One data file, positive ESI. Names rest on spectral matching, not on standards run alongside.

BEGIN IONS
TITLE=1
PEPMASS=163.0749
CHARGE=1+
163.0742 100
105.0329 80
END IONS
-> Likely formula C10H10O2 ([M+H]+, ion C10H11O2+). Estimated probability 0.92. Observed at 6.6 min.
Peak assignments: 105.0329 C7H5O+; 163.0742 C10H11O2+ (precursor)
Possible structures for C10H10O2 [M+H]+ (probability): 6-(furan-2-yl)hex-5-yn-2-one, CC(=O)CCC#Cc1ccco1 28%; Allyl benzoate, C=CCOC(=O)c1ccccc1 17%; 1-(7-methoxycyclohepta-1,3,4,6-tetraen-1-yl)ethanone, COC1=CC=C=CC=C1C(C)=O 13%; something else 42%

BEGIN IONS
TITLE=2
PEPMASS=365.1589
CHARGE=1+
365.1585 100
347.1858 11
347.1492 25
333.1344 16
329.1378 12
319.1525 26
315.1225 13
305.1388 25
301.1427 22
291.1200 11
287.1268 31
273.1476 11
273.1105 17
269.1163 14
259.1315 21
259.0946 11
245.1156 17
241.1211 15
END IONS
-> Likely formula C19H24O7 ([M+H]+, ion C19H25O7+). Estimated probability 0.93. Observed at 5.7 min.
Peak assignments: 241.1211 C16H17O2+; 245.1156 C15H17O3+; 259.0946 C15H15O4+; 259.1315 C16H19O3+; 269.1163 C17H17O3+; 273.1105 C16H17O4+; 273.1476 C17H21O3+; 287.1268 C17H19O4+; 301.1427 C18H21O4+; 315.1225 C18H19O5+; 319.1525 C18H23O5+; 329.1378 C19H21O5+; 365.1585 C19H25O7+ (precursor)

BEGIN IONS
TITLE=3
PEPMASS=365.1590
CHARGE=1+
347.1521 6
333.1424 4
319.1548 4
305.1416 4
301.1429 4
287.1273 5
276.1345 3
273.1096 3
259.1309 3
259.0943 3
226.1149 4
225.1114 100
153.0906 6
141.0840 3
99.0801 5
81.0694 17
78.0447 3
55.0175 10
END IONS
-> Likely formula C19H24O7 ([M+H]+, ion C19H25O7+). Estimated probability 0.82. Observed at 5.1 min.
Peak assignments: 55.0175 C3H3O+; 81.0694 C6H9+; 99.0801 C6H11O+; 153.0906 C9H13O2+; 225.1114 C12H17O4+; 287.1273 C17H19O4+

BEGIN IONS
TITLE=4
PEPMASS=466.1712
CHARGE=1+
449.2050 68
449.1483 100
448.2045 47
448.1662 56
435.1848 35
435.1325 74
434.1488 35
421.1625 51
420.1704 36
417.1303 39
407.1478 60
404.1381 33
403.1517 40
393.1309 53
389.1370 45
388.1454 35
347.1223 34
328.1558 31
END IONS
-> Not annotated. Observed at 3.3 min.

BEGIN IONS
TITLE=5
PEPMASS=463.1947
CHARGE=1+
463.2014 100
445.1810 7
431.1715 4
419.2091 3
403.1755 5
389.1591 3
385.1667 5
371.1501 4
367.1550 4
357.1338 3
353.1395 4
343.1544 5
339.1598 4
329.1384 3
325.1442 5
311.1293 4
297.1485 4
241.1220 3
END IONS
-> Unknown. Observed at 6.7 min.

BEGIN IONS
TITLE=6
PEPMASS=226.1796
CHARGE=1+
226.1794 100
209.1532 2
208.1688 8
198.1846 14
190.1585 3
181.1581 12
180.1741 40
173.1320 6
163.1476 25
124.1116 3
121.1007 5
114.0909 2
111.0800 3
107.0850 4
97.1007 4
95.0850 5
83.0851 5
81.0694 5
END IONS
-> The ion is C13H24NO2+. Estimated probability 1.00. Observed at 6.5 min.
Peak assignments: 81.0694 C6H9+; 83.0851 C6H11+; 95.0850 C7H11+; 97.1007 C7H13+; 107.0850 C8H11+; 111.0800 C7H11O+; 114.0909 C6H12NO+; 121.1007 C9H13+; 124.1116 C8H14N+; 163.1476 C12H19+; 173.1320 C13H17+; 180.1741 C12H22N+; 181.1581 C12H21O+; 190.1585 C13H20N+; 198.1846 C12H24NO+; 208.1688 C13H22NO+; 209.1532 C13H21O2+; 226.1794 C13H24NO2+ (precursor)

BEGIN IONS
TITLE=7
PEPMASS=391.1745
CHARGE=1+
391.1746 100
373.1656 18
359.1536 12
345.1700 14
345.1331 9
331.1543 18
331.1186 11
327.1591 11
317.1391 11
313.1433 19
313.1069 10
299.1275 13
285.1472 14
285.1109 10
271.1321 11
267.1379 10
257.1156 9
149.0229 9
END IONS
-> Likely formula C21H26O7 ([M+H]+, ion C21H27O7+). Estimated probability 0.95. Observed at 5.8 min.
Peak assignments: 149.0229 C8H5O3+; 257.1156 C16H17O3+; 267.1379 C18H19O2+; 271.1321 C17H19O3+; 285.1109 C17H17O4+; 285.1472 C18H21O3+; 299.1275 C18H19O4+; 313.1069 C18H17O5+; 313.1433 C19H21O4+; 345.1331 C19H21O6+; 391.1746 C21H27O7+ (precursor)

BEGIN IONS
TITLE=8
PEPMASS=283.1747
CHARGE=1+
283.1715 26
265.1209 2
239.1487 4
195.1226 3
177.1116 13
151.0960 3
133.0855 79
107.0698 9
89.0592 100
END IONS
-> Level 2: Hexaethylene glycol | C12H26O7 | [M+H]+ | OCCOCCOCCOCCOCCOCCO Isomers are not excluded. Observed at 2.6 min.
Peak assignments: 89.0592 C4H9O2+; 133.0855 C6H13O3+; 151.0960 C6H15O4+; 177.1116 C8H17O4+; 195.1226 C8H19O5+; 239.1487 C10H23O6+; 283.1715 C12H27O7+ (precursor)

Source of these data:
Source given for the study: environmental samples
Instrument: Q Exactive
Study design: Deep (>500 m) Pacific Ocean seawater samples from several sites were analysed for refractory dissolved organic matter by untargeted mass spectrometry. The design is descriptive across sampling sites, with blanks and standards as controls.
Run details: setting: GOSHIP cruise, Pacific, deep water (>500 m); material: deep seawater dissolved organic matter
Dataset: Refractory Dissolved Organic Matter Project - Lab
